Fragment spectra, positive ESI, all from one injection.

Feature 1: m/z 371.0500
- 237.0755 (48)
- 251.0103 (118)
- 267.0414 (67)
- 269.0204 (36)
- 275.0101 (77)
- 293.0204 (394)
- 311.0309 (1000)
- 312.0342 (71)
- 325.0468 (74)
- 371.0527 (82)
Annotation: Ion C16H16ClO8+, likely [M+H]+ of C16H15ClO8; structure open. tR 2.6 min.
Peak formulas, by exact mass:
- m/z 371.0527 C16H16ClO8+ (precursor)
- m/z 325.0468 C15H14ClO6+ loss of CH2O2
- m/z 311.0309 C14H12ClO6+ loss of C2H4O2
- m/z 293.0204 C14H10ClO5+ loss of C2H6O3
- m/z 275.0101 C14H8ClO4+ loss of C2H8O4
- m/z 267.0414 C13H12ClO4+ loss of C3H4O4
- m/z 251.0103 C12H8ClO4+ loss of C4H8O4
- m/z 237.0755 C12H13O5+ loss of C4H3ClO3

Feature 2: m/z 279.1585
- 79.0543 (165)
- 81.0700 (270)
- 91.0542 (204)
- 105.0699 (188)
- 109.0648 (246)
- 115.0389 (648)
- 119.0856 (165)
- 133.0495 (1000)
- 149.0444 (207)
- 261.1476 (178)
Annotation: Ion C16H23O4+, likely [M+H]+ of C16H22O4; structure open. tR 2.6 min.
Possible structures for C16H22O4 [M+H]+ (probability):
- 5-oxo-5-(1-phenylpentoxy)pentanoic acid, CCCCC(OC(=O)CCCC(=O)O)c1ccccc1: 5%
- bis(but-2-ynyl) octanedioate, CC#CCOC(=O)CCCCCCC(=O)OCC#CC: 4%
- not listed: 91%
Peak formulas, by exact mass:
- m/z 261.1476 C16H21O3+ loss of H2O
- m/z 133.0495 C5H9O4+ loss of C11H14
- m/z 119.0856 C9H11+ loss of C7H12O4
- m/z 115.0389 C5H7O3+ loss of C11H16O
- m/z 109.0648 C7H9O+ loss of C9H14O3
- m/z 105.0699 C8H9+ loss of C8H14O4
- m/z 91.0542 C7H7+ loss of C9H16O4
- m/z 81.0700 C6H9+ loss of C10H14O4
- m/z 79.0543 C6H7+

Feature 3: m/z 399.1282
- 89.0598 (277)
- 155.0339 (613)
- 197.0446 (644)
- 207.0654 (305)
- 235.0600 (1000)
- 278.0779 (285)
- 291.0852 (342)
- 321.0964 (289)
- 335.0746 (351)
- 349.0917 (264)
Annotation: C18H23O10+ fits the precursor and fragments; [M+H]+ of C18H22O10. Structure not assigned. tR 2.7 min.
Peak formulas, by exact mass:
- m/z 349.0917 C17H17O8+ loss of CH6O2
- m/z 335.0746 C16H15O8+ loss of C2H8O2
- m/z 321.0964 C16H17O7+ loss of C2H6O3
- m/z 291.0852 C15H15O6+ loss of C3H8O4
- m/z 278.0779 C14H14O6+•
- m/z 235.0600 C12H11O5+ loss of C6H12O5
- m/z 207.0654 C11H11O4+ loss of C7H12O6
- m/z 197.0446 C9H9O5+
- m/z 155.0339 C7H7O4+
- m/z 89.0598 C4H9O2+

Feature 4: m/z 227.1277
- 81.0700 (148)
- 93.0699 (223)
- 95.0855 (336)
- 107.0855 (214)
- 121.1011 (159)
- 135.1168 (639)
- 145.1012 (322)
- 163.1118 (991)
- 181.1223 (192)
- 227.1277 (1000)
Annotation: The ion is C12H19O4+. tR 2.8 min.
Peak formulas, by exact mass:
- m/z 227.1277 C12H19O4+ (precursor)
- m/z 181.1223 C11H17O2+ loss of CH2O2
- m/z 163.1118 C11H15O+ loss of CH2O2 + H2O
- m/z 145.1012 C11H13+ loss of CH6O4
- m/z 135.1168 C10H15+ loss of C2H4O4
- m/z 121.1011 C9H13+ loss of C3H6O4
- m/z 107.0855 C8H11+ loss of C4H8O4
- m/z 95.0855 C7H11+ loss of C5H8O4
- m/z 93.0699 C7H9+ loss of C5H10O4
- m/z 81.0700 C6H9+ loss of C6H10O4

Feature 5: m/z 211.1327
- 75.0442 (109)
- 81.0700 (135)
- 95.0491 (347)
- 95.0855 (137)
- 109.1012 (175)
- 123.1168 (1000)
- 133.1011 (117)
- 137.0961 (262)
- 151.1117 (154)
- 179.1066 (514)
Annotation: The ion is C12H19O3+. tR 2.8 min.
Peak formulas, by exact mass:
- m/z 179.1066 C11H15O2+ loss of CH4O
- m/z 151.1117 C10H15O+ loss of C2H4O2
- m/z 137.0961 C9H13O+ loss of C3H6O2
- m/z 133.1011 C10H13+ loss of C2H6O3
- m/z 123.1168 C9H15+ loss of C3H4O3
- m/z 109.1012 C8H13+ loss of C4H6O3
- m/z 95.0855 C7H11+ loss of C5H8O3
- m/z 95.0491 C6H7O+ loss of C6H12O2
- m/z 81.0700 C6H9+ loss of C6H10O3
- m/z 75.0442 C3H7O2+ loss of C9H12O

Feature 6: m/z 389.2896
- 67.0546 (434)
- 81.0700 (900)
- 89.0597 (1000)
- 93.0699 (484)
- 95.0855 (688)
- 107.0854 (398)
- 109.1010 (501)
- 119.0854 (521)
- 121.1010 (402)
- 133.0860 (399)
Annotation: Formula only (level 4): C21H40O6, [M+H]+. tR 2.8 min.
Peak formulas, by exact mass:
- m/z 121.1010 C9H13+
- m/z 119.0854 C9H11+
- m/z 109.1010 C8H13+
- m/z 107.0854 C8H11+
- m/z 95.0855 C7H11+
- m/z 93.0699 C7H9+
- m/z 81.0700 C6H9+
- m/z 67.0546 C5H7+

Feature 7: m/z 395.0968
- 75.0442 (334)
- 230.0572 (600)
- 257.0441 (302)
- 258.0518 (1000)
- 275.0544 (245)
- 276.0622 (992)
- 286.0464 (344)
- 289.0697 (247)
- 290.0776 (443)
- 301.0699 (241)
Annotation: Ion C18H19O10+, likely [M+H]+ of C18H18O10; structure open. tR 2.9 min.
Peak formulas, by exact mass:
- m/z 301.0699 C16H13O6+ loss of C2H6O4
- m/z 290.0776 C15H14O6+•
- m/z 289.0697 C15H13O6+ loss of C3H6O4
- m/z 286.0464 C15H10O6+•
- m/z 276.0622 C14H12O6+•
- m/z 275.0544 C14H11O6+ loss of C4H8O4
- m/z 258.0518 C14H10O5+•
- m/z 257.0441 C14H9O5+ loss of C4H10O5
- m/z 230.0572 C13H10O4+•
- m/z 75.0442 C3H7O2+

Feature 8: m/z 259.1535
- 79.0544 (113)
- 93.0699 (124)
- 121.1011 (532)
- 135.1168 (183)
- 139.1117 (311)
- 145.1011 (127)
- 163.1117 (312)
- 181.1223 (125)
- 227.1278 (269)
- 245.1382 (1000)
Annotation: Ion C13H23O5+, likely [M+H]+ of C13H22O5; structure open. tR 3.0 min.
Peak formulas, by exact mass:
- m/z 245.1382 C12H21O5+ loss of CH2
- m/z 227.1278 C12H19O4+ loss of CH4O
- m/z 181.1223 C11H17O2+ loss of C2H6O3
- m/z 163.1117 C11H15O+ loss of C2H8O4
- m/z 145.1011 C11H13+ loss of C2H10O5
- m/z 139.1117 C9H15O+ loss of C4H8O4
- m/z 135.1168 C10H15+ loss of C3H8O5
- m/z 121.1011 C9H13+ loss of C4H10O5
- m/z 93.0699 C7H9+ loss of C6H14O5
- m/z 79.0544 C6H7+ loss of C7H16O5

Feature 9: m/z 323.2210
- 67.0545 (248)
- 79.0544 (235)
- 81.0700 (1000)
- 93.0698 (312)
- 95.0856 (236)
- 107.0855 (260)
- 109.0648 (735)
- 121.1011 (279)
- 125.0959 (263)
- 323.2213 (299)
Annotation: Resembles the [M+H-H2O]+ spectrum of FA 18:3;O2 (m/z 293.2111); the precursor differs by +CH2O. That gives C19H31O4+. The link is tentative. tR 3.0 min.
Peak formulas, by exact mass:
- m/z 323.2213 C19H31O4+ (precursor)
- m/z 125.0959 C8H13O+ loss of C11H18O3
- m/z 121.1011 C9H13+
- m/z 109.0648 C7H9O+
- m/z 107.0855 C8H11+
- m/z 95.0856 C7H11+
- m/z 93.0698 C7H9+
- m/z 81.0700 C6H9+
- m/z 79.0544 C6H7+
- m/z 67.0545 C5H7+

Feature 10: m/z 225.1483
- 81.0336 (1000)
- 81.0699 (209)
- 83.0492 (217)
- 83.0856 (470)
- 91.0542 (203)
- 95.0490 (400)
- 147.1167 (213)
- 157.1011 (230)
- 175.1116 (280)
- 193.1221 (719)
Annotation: The ion is C13H21O3+. tR 3.1 min.
Peak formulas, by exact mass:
- m/z 193.1221 C12H17O2+ loss of CH4O
- m/z 175.1116 C12H15O+ loss of CH6O2
- m/z 157.1011 C12H13+ loss of CH8O3
- m/z 147.1167 C11H15+ loss of C2H6O3
- m/z 95.0490 C6H7O+ loss of C7H14O2
- m/z 91.0542 C7H7+ loss of C6H14O3
- m/z 83.0856 C6H11+ loss of C7H10O3
- m/z 83.0492 C5H7O+ loss of C8H14O2
- m/z 81.0699 C6H9+ loss of C7H12O3
- m/z 81.0336 C5H5O+ loss of C8H16O2

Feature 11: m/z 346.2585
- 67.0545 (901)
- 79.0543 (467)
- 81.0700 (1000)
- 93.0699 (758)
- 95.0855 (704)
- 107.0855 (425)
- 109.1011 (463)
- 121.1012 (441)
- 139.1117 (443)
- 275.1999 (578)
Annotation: The ion is C18H36NO5+. tR 3.1 min.
Peak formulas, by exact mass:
- m/z 275.1999 C18H27O2+ loss of H9NO3
- m/z 139.1117 C9H15O+
- m/z 121.1012 C9H13+
- m/z 109.1011 C8H13+
- m/z 107.0855 C8H11+
- m/z 95.0855 C7H11+
- m/z 93.0699 C7H9+
- m/z 81.0700 C6H9+
- m/z 79.0543 C6H7+
- m/z 67.0545 C5H7+

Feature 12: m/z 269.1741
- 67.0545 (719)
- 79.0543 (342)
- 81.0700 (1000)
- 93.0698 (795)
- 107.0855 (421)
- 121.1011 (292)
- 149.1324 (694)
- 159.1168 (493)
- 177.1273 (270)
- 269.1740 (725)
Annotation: The ion is C15H25O4+. tR 3.2 min.
Peak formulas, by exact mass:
- m/z 269.1740 C15H25O4+ (precursor)
- m/z 177.1273 C12H17O+ loss of C3H8O3
- m/z 159.1168 C12H15+ loss of C3H10O4
- m/z 149.1324 C11H17+ loss of C4H8O4
- m/z 121.1011 C9H13+ loss of C6H12O4
- m/z 107.0855 C8H11+ loss of C7H14O4
- m/z 93.0698 C7H9+ loss of C8H16O4
- m/z 81.0700 C6H9+ loss of C9H16O4
- m/z 79.0543 C6H7+ loss of C9H18O4
- m/z 67.0545 C5H7+

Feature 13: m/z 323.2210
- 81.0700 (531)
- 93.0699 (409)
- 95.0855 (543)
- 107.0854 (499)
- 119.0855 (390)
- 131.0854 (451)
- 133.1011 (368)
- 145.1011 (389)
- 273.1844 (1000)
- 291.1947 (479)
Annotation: The ion is C19H31O4+. tR 3.2 min.
Peak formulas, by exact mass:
- m/z 291.1947 C18H27O3+ loss of CH4O
- m/z 273.1844 C18H25O2+ loss of CH6O2
- m/z 145.1011 C11H13+ loss of C8H18O4
- m/z 133.1011 C10H13+ loss of C9H18O4
- m/z 131.0854 C10H11+ loss of C9H20O4
- m/z 119.0855 C9H11+
- m/z 107.0854 C8H11+
- m/z 95.0855 C7H11+
- m/z 93.0699 C7H9+
- m/z 81.0700 C6H9+

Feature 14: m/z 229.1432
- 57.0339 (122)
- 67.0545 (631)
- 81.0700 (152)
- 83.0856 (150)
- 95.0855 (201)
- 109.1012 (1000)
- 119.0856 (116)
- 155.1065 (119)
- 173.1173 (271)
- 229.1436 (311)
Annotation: The ion is C12H21O4+. tR 3.3 min.
Peak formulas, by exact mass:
- m/z 229.1436 C12H21O4+ (precursor)
- m/z 173.1173 C9H17O3+ loss of C3H4O
- m/z 155.1065 C9H15O2+ loss of C3H6O2
- m/z 119.0856 C9H11+ loss of C3H10O4
- m/z 109.1012 C8H13+ loss of C4H8O4
- m/z 95.0855 C7H11+ loss of C5H10O4
- m/z 83.0856 C6H11+ loss of C6H10O4
- m/z 81.0700 C6H9+ loss of C6H12O4
- m/z 67.0545 C5H7+ loss of C7H14O4
- m/z 57.0339 C3H5O+ loss of C9H16O3

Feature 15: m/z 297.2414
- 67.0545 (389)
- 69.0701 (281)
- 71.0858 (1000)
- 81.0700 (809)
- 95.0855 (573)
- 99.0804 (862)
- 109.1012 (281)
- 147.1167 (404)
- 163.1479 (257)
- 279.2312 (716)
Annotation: The ion is C18H33O3+. tR 3.3 min.
Peak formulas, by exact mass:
- m/z 279.2312 C18H31O2+ loss of H2O
- m/z 163.1479 C12H19+ loss of C6H14O3
- m/z 147.1167 C11H15+ loss of C7H18O3
- m/z 109.1012 C8H13+ loss of C10H20O3
- m/z 99.0804 C6H11O+ loss of C12H22O2
- m/z 95.0855 C7H11+
- m/z 81.0700 C6H9+
- m/z 71.0858 C5H11+
- m/z 69.0701 C5H9+
- m/z 67.0545 C5H7+

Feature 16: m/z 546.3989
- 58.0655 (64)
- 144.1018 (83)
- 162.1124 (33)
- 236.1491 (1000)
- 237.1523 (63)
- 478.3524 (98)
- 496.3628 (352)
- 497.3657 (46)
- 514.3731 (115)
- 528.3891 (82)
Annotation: Formula only (level 4): C29H55NO8, [M+H]+. tR 3.3 min.
Peak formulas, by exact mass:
- m/z 528.3891 C29H54NO7+ loss of H2O
- m/z 514.3731 C28H52NO7+ loss of CH4O
- m/z 496.3628 C28H50NO6+ loss of CH6O2
- m/z 478.3524 C28H48NO5+ loss of CH8O3
- m/z 236.1491 C10H22NO5+
- m/z 144.1018 C7H14NO2+
- m/z 58.0655 C3H8N+

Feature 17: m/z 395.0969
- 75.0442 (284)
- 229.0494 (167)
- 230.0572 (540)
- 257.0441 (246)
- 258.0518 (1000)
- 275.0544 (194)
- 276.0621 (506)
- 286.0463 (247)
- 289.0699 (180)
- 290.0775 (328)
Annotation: The ion is C18H19O10+. tR 3.3 min.
Peak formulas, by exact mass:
- m/z 290.0775 C15H14O6+•
- m/z 289.0699 C15H13O6+ loss of C3H6O4
- m/z 286.0463 C15H10O6+•
- m/z 276.0621 C14H12O6+•
- m/z 275.0544 C14H11O6+ loss of C4H8O4
- m/z 258.0518 C14H10O5+•
- m/z 257.0441 C14H9O5+ loss of C4H10O5
- m/z 230.0572 C13H10O4+•
- m/z 229.0494 C13H9O4+ loss of C5H10O6
- m/z 75.0442 C3H7O2+

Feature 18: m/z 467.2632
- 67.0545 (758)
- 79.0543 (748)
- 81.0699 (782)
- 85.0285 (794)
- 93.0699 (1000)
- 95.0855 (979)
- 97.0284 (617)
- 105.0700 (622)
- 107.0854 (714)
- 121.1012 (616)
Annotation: Tentative composition C25H39O8+. tR 3.4 min.
Peak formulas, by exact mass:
- m/z 121.1012 C9H13+
- m/z 107.0854 C8H11+
- m/z 105.0700 C8H9+
- m/z 97.0284 C5H5O2+
- m/z 95.0855 C7H11+
- m/z 93.0699 C7H9+
- m/z 85.0285 C4H5O2+
- m/z 81.0699 C6H9+
- m/z 79.0543 C6H7+
- m/z 67.0545 C5H7+

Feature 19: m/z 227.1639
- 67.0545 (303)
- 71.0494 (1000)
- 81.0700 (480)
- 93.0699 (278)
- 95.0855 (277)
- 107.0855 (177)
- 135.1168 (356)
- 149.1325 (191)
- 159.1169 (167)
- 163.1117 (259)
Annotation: The ion is C13H23O3+. tR 3.4 min.
Peak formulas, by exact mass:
- m/z 163.1117 C11H15O+ loss of C2H8O2
- m/z 159.1169 C12H15+ loss of CH8O3
- m/z 149.1325 C11H17+ loss of C2H6O3
- m/z 135.1168 C10H15+ loss of C3H8O3
- m/z 107.0855 C8H11+ loss of C5H12O3
- m/z 95.0855 C7H11+ loss of C6H12O3
- m/z 93.0699 C7H9+ loss of C6H14O3
- m/z 81.0700 C6H9+ loss of C7H14O3
- m/z 71.0494 C4H7O+ loss of C9H16O2
- m/z 67.0545 C5H7+ loss of C8H16O3

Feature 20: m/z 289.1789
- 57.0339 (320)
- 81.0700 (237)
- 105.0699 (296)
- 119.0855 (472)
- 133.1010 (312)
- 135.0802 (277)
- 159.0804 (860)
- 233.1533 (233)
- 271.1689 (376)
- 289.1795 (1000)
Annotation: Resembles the [M+H-H2O]+ spectrum of FA 18:4;O (m/z 275.2006); the precursor differs by +O -H2. That gives C18H25O3+. The link is tentative. tR 3.4 min.
Peak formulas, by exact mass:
- m/z 289.1795 C18H25O3+ (precursor)
- m/z 271.1689 C18H23O2+ loss of H2O
- m/z 233.1533 C15H21O2+ loss of C3H4O
- m/z 159.0804 C11H11O+ loss of C7H14O2
- m/z 135.0802 C9H11O+ loss of C9H14O2
- m/z 133.1010 C10H13+ loss of C8H12O3
- m/z 119.0855 C9H11+ loss of C9H14O3
- m/z 105.0699 C8H9+ loss of C10H16O3
- m/z 81.0700 C6H9+
- m/z 57.0339 C3H5O+

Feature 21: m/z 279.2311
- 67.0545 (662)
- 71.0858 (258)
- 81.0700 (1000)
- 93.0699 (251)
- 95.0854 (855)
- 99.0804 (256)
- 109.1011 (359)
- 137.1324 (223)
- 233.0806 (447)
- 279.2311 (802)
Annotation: The ion is C18H31O2+. Likely class: Fatty Acyls. tR 3.5 min.
Peak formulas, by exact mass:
- m/z 279.2311 C18H31O2+ (precursor)
- m/z 137.1324 C10H17+ loss of C8H14O2
- m/z 109.1011 C8H13+ loss of C10H18O2
- m/z 99.0804 C6H11O+ loss of C12H20O
- m/z 95.0854 C7H11+ loss of C11H20O2
- m/z 93.0699 C7H9+ loss of C11H22O2
- m/z 81.0700 C6H9+ loss of C12H22O2
- m/z 71.0858 C5H11+
- m/z 67.0545 C5H7+

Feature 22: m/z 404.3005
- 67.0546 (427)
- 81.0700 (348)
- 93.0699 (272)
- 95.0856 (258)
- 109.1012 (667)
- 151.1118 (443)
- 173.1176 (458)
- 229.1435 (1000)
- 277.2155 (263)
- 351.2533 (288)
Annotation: Ion C21H42NO6+, likely [M+NH4]+ of C21H38O6; structure open. tR 3.5 min.
Peak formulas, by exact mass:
- m/z 351.2533 C21H35O4+ loss of 2 H2O + NH3
- m/z 277.2155 C18H29O2+ loss of C3H13NO4
- m/z 229.1435 C12H21O4+ loss of C9H21NO2
- m/z 173.1176 C9H17O3+
- m/z 151.1118 C10H15O+
- m/z 109.1012 C8H13+
- m/z 95.0856 C7H11+
- m/z 93.0699 C7H9+
- m/z 81.0700 C6H9+
- m/z 67.0546 C5H7+

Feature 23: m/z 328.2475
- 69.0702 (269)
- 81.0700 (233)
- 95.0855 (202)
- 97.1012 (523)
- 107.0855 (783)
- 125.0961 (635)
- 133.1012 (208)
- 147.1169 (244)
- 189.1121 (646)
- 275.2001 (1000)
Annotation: Ion C18H34NO4+, likely [M+NH4]+ of C18H30O4; structure open. tR 3.5 min.
Peak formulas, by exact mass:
- m/z 275.2001 C18H27O2+ loss of 2 H2O + NH3
- m/z 189.1121 C9H17O4+ loss of C9H17N
- m/z 147.1169 C11H15+ loss of C7H19NO4
- m/z 133.1012 C10H13+ loss of C8H21NO4
- m/z 125.0961 C8H13O+
- m/z 107.0855 C8H11+
- m/z 97.1012 C7H13+
- m/z 95.0855 C7H11+
- m/z 81.0700 C6H9+
- m/z 69.0702 C5H9+

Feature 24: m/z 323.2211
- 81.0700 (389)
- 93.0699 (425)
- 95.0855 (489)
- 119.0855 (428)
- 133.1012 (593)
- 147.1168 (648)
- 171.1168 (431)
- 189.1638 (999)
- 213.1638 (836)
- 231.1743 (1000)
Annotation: The ion is C19H31O4+. tR 3.5 min.
Peak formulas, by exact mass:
- m/z 231.1743 C16H23O+ loss of C3H8O3
- m/z 213.1638 C16H21+ loss of C3H10O4
- m/z 189.1638 C14H21+ loss of C5H10O4
- m/z 171.1168 C13H15+ loss of C6H16O4
- m/z 147.1168 C11H15+ loss of C8H16O4
- m/z 133.1012 C10H13+ loss of C9H18O4
- m/z 119.0855 C9H11+
- m/z 95.0855 C7H11+
- m/z 93.0699 C7H9+
- m/z 81.0700 C6H9+

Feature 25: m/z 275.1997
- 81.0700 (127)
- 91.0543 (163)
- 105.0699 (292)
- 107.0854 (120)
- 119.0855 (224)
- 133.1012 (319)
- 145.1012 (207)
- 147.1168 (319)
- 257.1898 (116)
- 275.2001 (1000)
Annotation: The ion is C18H27O2+. Likely class: Fatty Acyls. tR 3.5 min.
Peak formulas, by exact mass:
- m/z 275.2001 C18H27O2+ (precursor)
- m/z 257.1898 C18H25O+ loss of H2O
- m/z 147.1168 C11H15+ loss of C7H12O2
- m/z 145.1012 C11H13+ loss of C7H14O2
- m/z 133.1012 C10H13+ loss of C8H14O2
- m/z 119.0855 C9H11+ loss of C9H16O2
- m/z 107.0854 C8H11+ loss of C10H16O2
- m/z 105.0699 C8H9+ loss of C10H18O2
- m/z 91.0543 C7H7+ loss of C11H20O2
- m/z 81.0700 C6H9+ loss of C12H18O2

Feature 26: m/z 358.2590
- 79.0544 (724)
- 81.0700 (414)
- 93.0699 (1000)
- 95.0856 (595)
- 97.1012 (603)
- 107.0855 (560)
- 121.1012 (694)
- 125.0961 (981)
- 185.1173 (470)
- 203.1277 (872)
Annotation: Ion C19H36NO5+, likely [M+NH4]+ of C19H32O5; structure open. tR 3.6 min.
Peak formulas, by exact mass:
- m/z 203.1277 C10H19O4+ loss of C9H17NO
- m/z 185.1173 C10H17O3+ loss of C9H19NO2
- m/z 125.0961 C8H13O+
- m/z 121.1012 C9H13+
- m/z 107.0855 C8H11+
- m/z 97.1012 C7H13+
- m/z 95.0856 C7H11+
- m/z 93.0699 C7H9+
- m/z 81.0700 C6H9+
- m/z 79.0544 C6H7+

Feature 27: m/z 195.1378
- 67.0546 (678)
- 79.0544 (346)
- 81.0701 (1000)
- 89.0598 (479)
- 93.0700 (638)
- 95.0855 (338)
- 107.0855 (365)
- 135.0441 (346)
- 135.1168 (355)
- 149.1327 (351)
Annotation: The ion is C12H19O2+. tR 3.6 min.
Peak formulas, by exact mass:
- m/z 149.1327 C11H17+ loss of CH2O2
- m/z 135.1168 C10H15+ loss of C2H4O2
- m/z 107.0855 C8H11+ loss of C4H8O2
- m/z 95.0855 C7H11+ loss of C5H8O2
- m/z 93.0700 C7H9+ loss of C5H10O2
- m/z 81.0701 C6H9+ loss of C6H10O2
- m/z 79.0544 C6H7+ loss of C6H12O2
- m/z 67.0546 C5H7+ loss of C7H12O2

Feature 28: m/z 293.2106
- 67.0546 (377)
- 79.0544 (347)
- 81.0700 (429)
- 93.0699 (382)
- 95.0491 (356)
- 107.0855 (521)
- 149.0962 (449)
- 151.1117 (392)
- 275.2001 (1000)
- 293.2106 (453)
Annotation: The ion is C18H29O3+. Likely class: Fatty Acyls. tR 3.6 min.
Peak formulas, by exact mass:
- m/z 293.2106 C18H29O3+ (precursor)
- m/z 275.2001 C18H27O2+ loss of H2O
- m/z 151.1117 C10H15O+ loss of C8H14O2
- m/z 149.0962 C10H13O+ loss of C8H16O2
- m/z 107.0855 C8H11+ loss of C10H18O3
- m/z 95.0491 C6H7O+ loss of C12H22O2
- m/z 93.0699 C7H9+
- m/z 81.0700 C6H9+
- m/z 79.0544 C6H7+
- m/z 67.0546 C5H7+

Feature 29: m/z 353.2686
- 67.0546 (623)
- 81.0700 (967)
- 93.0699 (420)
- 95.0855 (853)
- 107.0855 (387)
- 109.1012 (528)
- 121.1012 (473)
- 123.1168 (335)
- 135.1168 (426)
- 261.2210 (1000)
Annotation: The ion is C21H37O4+. tR 3.6 min.
Peak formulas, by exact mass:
- m/z 261.2210 C18H29O+ loss of C3H8O3
- m/z 135.1168 C10H15+
- m/z 123.1168 C9H15+
- m/z 121.1012 C9H13+
- m/z 109.1012 C8H13+
- m/z 107.0855 C8H11+
- m/z 95.0855 C7H11+
- m/z 93.0699 C7H9+
- m/z 81.0700 C6H9+
- m/z 67.0546 C5H7+

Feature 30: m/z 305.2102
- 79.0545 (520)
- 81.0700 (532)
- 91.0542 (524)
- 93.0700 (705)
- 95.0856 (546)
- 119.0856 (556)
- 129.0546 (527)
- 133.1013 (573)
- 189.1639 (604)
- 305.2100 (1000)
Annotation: The ion is C19H29O3+. tR 3.6 min.
Peak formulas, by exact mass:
- m/z 305.2100 C19H29O3+ (precursor)
- m/z 189.1639 C14H21+ loss of C5H8O3
- m/z 133.1013 C10H13+ loss of C9H16O3
- m/z 129.0546 C6H9O3+ loss of C13H20
- m/z 119.0856 C9H11+ loss of C10H18O3
- m/z 95.0856 C7H11+
- m/z 93.0700 C7H9+
- m/z 91.0542 C7H7+
- m/z 81.0700 C6H9+
- m/z 79.0545 C6H7+

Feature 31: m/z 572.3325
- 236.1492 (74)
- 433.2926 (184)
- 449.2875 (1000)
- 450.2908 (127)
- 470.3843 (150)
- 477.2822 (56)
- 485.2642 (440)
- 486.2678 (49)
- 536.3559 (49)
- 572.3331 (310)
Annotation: No annotation. tR 3.7 min.

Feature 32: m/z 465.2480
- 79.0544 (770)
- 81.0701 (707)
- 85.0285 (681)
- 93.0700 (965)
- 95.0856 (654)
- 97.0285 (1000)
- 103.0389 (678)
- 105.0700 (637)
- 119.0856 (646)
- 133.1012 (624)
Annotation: Ion C25H37O8+, likely [M+H]+ of C25H36O8; structure open. tR 3.7 min.
Peak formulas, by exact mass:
- m/z 133.1012 C10H13+
- m/z 119.0856 C9H11+
- m/z 105.0700 C8H9+
- m/z 103.0389 C4H7O3+
- m/z 97.0285 C5H5O2+
- m/z 95.0856 C7H11+
- m/z 93.0700 C7H9+
- m/z 85.0285 C4H5O2+
- m/z 81.0701 C6H9+
- m/z 79.0544 C6H7+

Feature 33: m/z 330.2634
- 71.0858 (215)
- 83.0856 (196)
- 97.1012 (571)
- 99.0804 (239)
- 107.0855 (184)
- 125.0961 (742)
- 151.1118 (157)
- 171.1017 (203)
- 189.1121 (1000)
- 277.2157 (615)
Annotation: The ion is C18H36NO4+. tR 3.7 min.
Peak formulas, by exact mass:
- m/z 277.2157 C18H29O2+ loss of 2 H2O + NH3
- m/z 189.1121 C9H17O4+ loss of C9H19N
- m/z 171.1017 C9H15O3+ loss of C9H21NO
- m/z 151.1118 C10H15O+ loss of C8H21NO3
- m/z 125.0961 C8H13O+
- m/z 107.0855 C8H11+
- m/z 99.0804 C6H11O+
- m/z 97.1012 C7H13+
- m/z 83.0856 C6H11+
- m/z 71.0858 C5H11+

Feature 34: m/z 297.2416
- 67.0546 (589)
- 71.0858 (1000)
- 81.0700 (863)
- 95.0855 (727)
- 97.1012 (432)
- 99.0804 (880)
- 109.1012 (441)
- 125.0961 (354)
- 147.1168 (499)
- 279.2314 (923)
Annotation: The ion is C18H33O3+. tR 3.8 min.
Peak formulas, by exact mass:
- m/z 279.2314 C18H31O2+ loss of H2O
- m/z 147.1168 C11H15+ loss of C7H18O3
- m/z 125.0961 C8H13O+ loss of C10H20O2
- m/z 109.1012 C8H13+ loss of C10H20O3
- m/z 99.0804 C6H11O+ loss of C12H22O2
- m/z 97.1012 C7H13+
- m/z 95.0855 C7H11+
- m/z 81.0700 C6H9+
- m/z 71.0858 C5H11+
- m/z 67.0546 C5H7+

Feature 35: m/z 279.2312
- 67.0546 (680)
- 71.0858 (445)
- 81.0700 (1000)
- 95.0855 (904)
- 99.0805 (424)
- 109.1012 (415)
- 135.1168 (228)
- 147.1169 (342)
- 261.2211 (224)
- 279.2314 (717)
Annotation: The ion is C18H31O2+. May be an in-source fragment. tR 3.8 min.
Peak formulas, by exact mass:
- m/z 279.2314 C18H31O2+ (precursor)
- m/z 261.2211 C18H29O+ loss of H2O
- m/z 147.1169 C11H15+ loss of C7H16O2
- m/z 135.1168 C10H15+ loss of C8H16O2
- m/z 109.1012 C8H13+ loss of C10H18O2
- m/z 99.0805 C6H11O+ loss of C12H20O
- m/z 95.0855 C7H11+ loss of C11H20O2
- m/z 81.0700 C6H9+ loss of C12H22O2
- m/z 71.0858 C5H11+
- m/z 67.0546 C5H7+

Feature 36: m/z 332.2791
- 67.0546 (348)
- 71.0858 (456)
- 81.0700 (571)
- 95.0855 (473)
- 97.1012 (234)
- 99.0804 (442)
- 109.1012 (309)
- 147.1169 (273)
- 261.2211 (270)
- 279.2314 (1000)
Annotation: Ion C18H38NO4+, likely [M+NH4]+ of C18H34O4; structure open. tR 3.8 min.
Peak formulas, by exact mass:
- m/z 279.2314 C18H31O2+ loss of 2 H2O + NH3
- m/z 261.2211 C18H29O+ loss of H9NO3
- m/z 147.1169 C11H15+ loss of C7H23NO4
- m/z 109.1012 C8H13+
- m/z 99.0804 C6H11O+
- m/z 97.1012 C7H13+
- m/z 95.0855 C7H11+
- m/z 81.0700 C6H9+
- m/z 71.0858 C5H11+
- m/z 67.0546 C5H7+

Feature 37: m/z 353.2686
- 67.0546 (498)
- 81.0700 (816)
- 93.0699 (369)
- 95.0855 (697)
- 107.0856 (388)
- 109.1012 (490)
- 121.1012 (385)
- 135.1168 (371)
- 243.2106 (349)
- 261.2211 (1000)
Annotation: The ion is C21H37O4+. tR 3.8 min.
Peak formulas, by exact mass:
- m/z 261.2211 C18H29O+ loss of C3H8O3
- m/z 243.2106 C18H27+ loss of C3H10O4
- m/z 135.1168 C10H15+
- m/z 121.1012 C9H13+
- m/z 109.1012 C8H13+
- m/z 107.0856 C8H11+
- m/z 95.0855 C7H11+
- m/z 93.0699 C7H9+
- m/z 81.0700 C6H9+
- m/z 67.0546 C5H7+

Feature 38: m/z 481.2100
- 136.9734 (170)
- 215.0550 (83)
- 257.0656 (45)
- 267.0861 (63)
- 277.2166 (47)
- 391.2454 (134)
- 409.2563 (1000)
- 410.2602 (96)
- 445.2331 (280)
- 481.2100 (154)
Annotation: No annotation. tR 3.8 min.

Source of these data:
Source given for the study: environmental samples
MS platform: Q Exactive
Preparation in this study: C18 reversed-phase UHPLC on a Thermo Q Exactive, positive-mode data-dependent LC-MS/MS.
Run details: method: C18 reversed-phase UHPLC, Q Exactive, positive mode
Project: EMP 500 Metabolomics
